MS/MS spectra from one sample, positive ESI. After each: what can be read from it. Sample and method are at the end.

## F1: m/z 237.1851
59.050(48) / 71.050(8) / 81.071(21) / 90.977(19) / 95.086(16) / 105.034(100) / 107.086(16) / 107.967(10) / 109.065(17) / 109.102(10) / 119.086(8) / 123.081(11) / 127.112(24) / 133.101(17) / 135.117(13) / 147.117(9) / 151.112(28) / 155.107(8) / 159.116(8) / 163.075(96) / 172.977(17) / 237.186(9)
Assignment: Ion C15H25O2+, likely [M+H]+ of C15H24O2; structure open. tR 4.4 min.
Annotated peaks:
59.050 C3H7O+
71.050 C4H7O+
81.071 C6H9+
95.086 C7H11+
105.034 C7H5O+
107.086 C8H11+
109.065 C7H9O+
109.102 C8H13+
119.086 C9H11+
123.081 C8H11O+
127.112 C8H15O+
133.101 C10H13+
135.117 C10H15+
147.117 C11H15+ (loss of C4H10O2)
151.112 C10H15O+ (loss of C5H10O)
155.107 C9H15O2+ (loss of C6H10)
237.186 precursor

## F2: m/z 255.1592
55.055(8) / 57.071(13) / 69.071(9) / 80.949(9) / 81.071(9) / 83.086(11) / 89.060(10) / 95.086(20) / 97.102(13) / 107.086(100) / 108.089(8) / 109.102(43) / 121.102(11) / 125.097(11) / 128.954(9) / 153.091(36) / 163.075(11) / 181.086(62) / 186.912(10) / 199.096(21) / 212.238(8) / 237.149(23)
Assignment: Ion C14H23O4+, likely [M+H]+ of C14H22O4; structure open. tR 4.6 min.
Structure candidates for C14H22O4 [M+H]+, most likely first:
CCCCOC(=O)C1CC(C)=C(C)CC1C(=O)O (0.05)
CC(C)COC(=O)C12CCC(C)(C(=O)O1)C2(C)C (0.05)
CC1=C(C)CC(C(=O)OCC(C)C)C(C(=O)O)C1 (0.03)
CCCCOC(=O)C12CCC(C)(C(=O)O1)C2(C)C (in silico) (0.03)
other (0.84)
Annotated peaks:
55.055 C4H7+
57.071 C4H9+
69.071 C5H9+
81.071 C6H9+
83.086 C6H11+
95.086 C7H11+
97.102 C7H13+
107.086 C8H11+
109.102 C8H13+
121.102 C9H13+
125.097 C8H13O+
153.091 C9H13O2+
181.086 C10H13O3+ (loss of C4H10O)
199.096 C10H15O4+ (loss of C4H8)
237.149 C14H21O3+ (loss of H2O)

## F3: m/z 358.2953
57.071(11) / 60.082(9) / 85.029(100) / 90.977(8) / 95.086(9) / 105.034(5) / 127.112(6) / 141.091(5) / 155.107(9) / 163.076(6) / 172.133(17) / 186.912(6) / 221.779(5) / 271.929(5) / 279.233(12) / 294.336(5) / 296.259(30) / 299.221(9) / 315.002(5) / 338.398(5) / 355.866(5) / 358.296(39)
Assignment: Lipid: CAR 13:0 (C20H39NO4, [M+H]+). tR 4.6 min.
Annotated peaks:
57.071 C4H9+
60.082 C3H10N+
85.029 C4H5O2+
95.086 C7H11+
105.034 C7H5O+
127.112 C8H15O+
141.091 C8H13O2+
155.107 C9H15O2+
163.076 C10H11O2+
172.133 C9H18NO2+
279.233 C18H31O2+ (loss of C2H9NO2)
296.259 C18H34NO2+ (loss of C2H6O2)
358.296 precursor

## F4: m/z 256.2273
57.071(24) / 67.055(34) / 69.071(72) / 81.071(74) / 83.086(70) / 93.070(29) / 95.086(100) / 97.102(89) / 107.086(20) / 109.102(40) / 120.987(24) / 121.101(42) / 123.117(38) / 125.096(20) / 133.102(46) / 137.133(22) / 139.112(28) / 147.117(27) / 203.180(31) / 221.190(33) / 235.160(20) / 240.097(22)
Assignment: The ion is C15H30NO2+. tR 4.7 min.
Annotated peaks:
57.071 C4H9+
67.055 C5H7+
69.071 C5H9+
81.071 C6H9+
83.086 C6H11+
93.070 C7H9+
95.086 C7H11+
97.102 C7H13+
107.086 C8H11+
109.102 C8H13+
121.101 C9H13+
123.117 C9H15+
125.096 C8H13O+
133.102 C10H13+
137.133 C10H17+
139.112 C9H15O+
203.180 C15H23+ (loss of 2 H2O + NH3)
221.190 C15H25O+ (loss of H2O + NH3)

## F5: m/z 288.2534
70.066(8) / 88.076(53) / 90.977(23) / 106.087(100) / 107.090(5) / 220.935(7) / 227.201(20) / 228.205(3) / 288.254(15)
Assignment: C16H33NO3, seen as [M+H]+. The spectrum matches Lauryl diethanolamide, CCCCCCCCCCCC(=O)N(CCO)CCO (MSI level 2). Chain, branch and double-bond positions are not determined. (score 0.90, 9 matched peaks). tR 4.8 min.
Annotated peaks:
70.066 C4H8N+
88.076 C4H10NO+
106.087 C4H12NO2+
227.201 C14H27O2+ (loss of C2H7NO)
288.254 precursor

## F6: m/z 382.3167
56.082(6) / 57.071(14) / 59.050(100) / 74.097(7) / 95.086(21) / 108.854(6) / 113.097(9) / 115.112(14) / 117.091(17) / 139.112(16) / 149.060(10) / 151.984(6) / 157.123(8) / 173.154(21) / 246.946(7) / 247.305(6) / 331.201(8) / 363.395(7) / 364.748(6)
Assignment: Ion C19H44NO6+, likely [M+NH4]+ of C19H40O6; structure open. tR 4.8 min.
Structure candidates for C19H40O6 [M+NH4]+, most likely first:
5,8,11,14-tetramethyl-4,7,10,13,16-pentaoxaicosan-2-ol, CCCCOCC(C)OCC(C)OCC(C)OCC(C)OCC(C)O (0.16)
CCCCOC(C)COC(C)COC(C)COC(C)COC(C)CO (0.14)
CC(C)COC(C)COC(C)COC(C)COC(C)COC(C)CO (0.04)
other (0.66)
Annotated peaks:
57.071 C4H9+
59.050 C3H7O+
95.086 C7H11+
113.097 C7H13O+
115.112 C7H15O+
117.091 C6H13O2+
139.112 C9H15O+
157.123 C9H17O2+
173.154 C10H21O2+

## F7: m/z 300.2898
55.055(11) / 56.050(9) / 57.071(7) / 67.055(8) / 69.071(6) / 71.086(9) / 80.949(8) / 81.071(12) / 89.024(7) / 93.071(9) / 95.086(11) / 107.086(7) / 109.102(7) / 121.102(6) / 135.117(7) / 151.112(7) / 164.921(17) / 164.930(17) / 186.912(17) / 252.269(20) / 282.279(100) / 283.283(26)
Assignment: The ion is C18H38NO2+. tR 4.9 min.
Annotated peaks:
55.055 C4H7+
56.050 C3H6N+
57.071 C4H9+
67.055 C5H7+
69.071 C5H9+
71.086 C5H11+
81.071 C6H9+
93.071 C7H9+
95.086 C7H11+
107.086 C8H11+
109.102 C8H13+
121.102 C9H13+
135.117 C10H15+
151.112 C10H15O+
252.269 C17H34N+ (loss of CH4O2)
282.279 C18H36NO+ (loss of H2O)

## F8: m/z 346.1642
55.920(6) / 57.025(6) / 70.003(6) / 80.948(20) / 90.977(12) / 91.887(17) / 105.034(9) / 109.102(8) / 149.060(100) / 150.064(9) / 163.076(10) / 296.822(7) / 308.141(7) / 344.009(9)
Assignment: Ion C19H24NO5+, likely [M+NH4]+ of C19H20O5; structure open. tR 5.1 min.
Structure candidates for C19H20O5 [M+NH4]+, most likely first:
3-(2-benzoyloxyethoxy)propyl benzoate, O=C(OCCCOCCOC(=O)c1ccccc1)c1ccccc1 (0.29)
2-(2-benzoyloxypropoxy)ethyl benzoate, CC(COCCOC(=O)c1ccccc1)OC(=O)c1ccccc1 (0.20)
2-(1-benzoyloxypropan-2-yloxy)ethyl benzoate, CC(COC(=O)c1ccccc1)OCCOC(=O)c1ccccc1 (0.06)
other (0.45)
Annotated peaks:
105.034 C7H5O+
109.102 C8H13+
149.060 C9H9O2+
163.076 C10H11O2+

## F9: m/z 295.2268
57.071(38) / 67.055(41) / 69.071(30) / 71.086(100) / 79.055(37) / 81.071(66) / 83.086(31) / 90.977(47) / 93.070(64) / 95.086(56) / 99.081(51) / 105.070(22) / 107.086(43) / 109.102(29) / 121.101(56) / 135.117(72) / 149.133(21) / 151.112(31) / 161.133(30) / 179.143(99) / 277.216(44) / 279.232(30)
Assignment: Lipid FA 18:3;O (C18H30O3, [M+H]+), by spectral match. tR 5.6 min.
Annotated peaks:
57.071 C4H9+
67.055 C5H7+
69.071 C5H9+
71.086 C5H11+
79.055 C6H7+
81.071 C6H9+
83.086 C6H11+
93.070 C7H9+
95.086 C7H11+
99.081 C6H11O+
105.070 C8H9+
107.086 C8H11+
109.102 C8H13+
121.101 C9H13+
135.117 C10H15+
149.133 C11H17+
151.112 C10H15O+
161.133 C12H17+
179.143 C12H19O+
277.216 C18H29O2+ (loss of H2O)

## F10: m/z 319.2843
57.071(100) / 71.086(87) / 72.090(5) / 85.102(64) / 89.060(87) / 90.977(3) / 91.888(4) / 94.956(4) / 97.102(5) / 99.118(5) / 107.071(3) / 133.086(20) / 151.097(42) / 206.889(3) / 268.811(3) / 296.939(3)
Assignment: The ion is C18H39O4+. tR 5.7 min.
Annotated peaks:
57.071 C4H9+
71.086 C5H11+
85.102 C6H13+
97.102 C7H13+
99.118 C7H15+
151.097 C6H15O4+

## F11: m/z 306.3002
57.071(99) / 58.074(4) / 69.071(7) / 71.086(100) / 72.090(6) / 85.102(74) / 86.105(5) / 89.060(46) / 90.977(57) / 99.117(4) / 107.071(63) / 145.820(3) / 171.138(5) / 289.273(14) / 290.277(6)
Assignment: Ion C17H40NO3+, likely [M+NH4]+ of C17H36O3; structure open. tR 6.1 min.
Structure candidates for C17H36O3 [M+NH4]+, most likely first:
2-[2-(11-methyldodecoxy)ethoxy]ethanol, CC(C)CCCCCCCCCCOCCOCCO (0.07)
2-(2-tridecoxyethoxy)ethanol, CCCCCCCCCCCCCOCCOCCO (0.06)
other (0.87)
Annotated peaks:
57.071 C4H9+
69.071 C5H9+
71.086 C5H11+
85.102 C6H13+
107.071 C4H11O3+

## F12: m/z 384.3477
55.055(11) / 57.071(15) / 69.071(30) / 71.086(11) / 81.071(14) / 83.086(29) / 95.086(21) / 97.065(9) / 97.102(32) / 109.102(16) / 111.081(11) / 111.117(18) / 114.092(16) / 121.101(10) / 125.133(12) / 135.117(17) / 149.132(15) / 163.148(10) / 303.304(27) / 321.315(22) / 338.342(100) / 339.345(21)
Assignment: Ion C23H46NO3+, likely [M+H]+ of C23H45NO3; structure open. tR 7.0 min.
Annotated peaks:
55.055 C4H7+
57.071 C4H9+
69.071 C5H9+
71.086 C5H11+
81.071 C6H9+
83.086 C6H11+
95.086 C7H11+
97.065 C6H9O+
97.102 C7H13+
109.102 C8H13+
111.081 C7H11O+
111.117 C8H15+
114.092 C6H12NO+
121.101 C9H13+
125.133 C9H17+
135.117 C10H15+
149.132 C11H17+
163.148 C12H19+
321.315 C22H41O+ (loss of CH5NO2)
338.342 C22H44NO+ (loss of CH2O2)

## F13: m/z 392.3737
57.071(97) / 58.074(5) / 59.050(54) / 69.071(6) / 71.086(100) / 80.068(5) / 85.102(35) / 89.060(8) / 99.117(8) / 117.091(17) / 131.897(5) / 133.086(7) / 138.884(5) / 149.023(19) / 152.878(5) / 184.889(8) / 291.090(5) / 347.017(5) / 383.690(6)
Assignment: Ion C22H50NO4+, likely [M+NH4]+ of C22H46O4; structure open. tR 7.3 min.
Structure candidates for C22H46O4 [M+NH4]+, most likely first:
CCCCCCCCCCCCCOCC(C)OCC(C)OCC(C)O (in silico) (0.10)
other (0.90)
Annotated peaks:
57.071 C4H9+
59.050 C3H7O+
69.071 C5H9+
71.086 C5H11+
85.102 C6H13+
99.117 C7H15+
117.091 C6H13O2+

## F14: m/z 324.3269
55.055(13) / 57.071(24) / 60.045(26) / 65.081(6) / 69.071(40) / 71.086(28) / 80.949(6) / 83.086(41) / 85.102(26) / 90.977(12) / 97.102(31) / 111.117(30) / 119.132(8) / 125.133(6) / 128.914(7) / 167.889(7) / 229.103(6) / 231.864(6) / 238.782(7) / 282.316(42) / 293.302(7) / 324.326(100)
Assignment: The ion is C21H42NO+. tR 8.2 min.
Annotated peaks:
55.055 C4H7+
57.071 C4H9+
60.045 C2H6NO+
69.071 C5H9+
71.086 C5H11+
83.086 C6H11+
85.102 C6H13+
97.102 C7H13+
111.117 C8H15+
125.133 C9H17+
282.316 C19H40N+ (loss of C2H2O)
324.326 precursor

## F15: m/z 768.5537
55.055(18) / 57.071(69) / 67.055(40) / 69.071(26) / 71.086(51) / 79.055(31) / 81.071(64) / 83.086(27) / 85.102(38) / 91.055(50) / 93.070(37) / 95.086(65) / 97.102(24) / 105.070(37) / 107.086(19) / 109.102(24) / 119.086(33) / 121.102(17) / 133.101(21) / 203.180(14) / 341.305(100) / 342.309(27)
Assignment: The ion is C43H79NO8P+. tR 8.3 min.
Annotated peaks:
55.055 C4H7+
57.071 C4H9+
67.055 C5H7+
69.071 C5H9+
71.086 C5H11+
79.055 C6H7+
81.071 C6H9+
83.086 C6H11+
85.102 C6H13+
91.055 C7H7+
93.070 C7H9+
95.086 C7H11+
97.102 C7H13+
105.070 C8H9+
107.086 C8H11+
109.102 C8H13+
119.086 C9H11+
121.102 C9H13+
133.101 C10H13+
203.180 C15H23+
341.305 C21H41O3+

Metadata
Study organism: Homo sapiens
Instrument: Q Exactive
Study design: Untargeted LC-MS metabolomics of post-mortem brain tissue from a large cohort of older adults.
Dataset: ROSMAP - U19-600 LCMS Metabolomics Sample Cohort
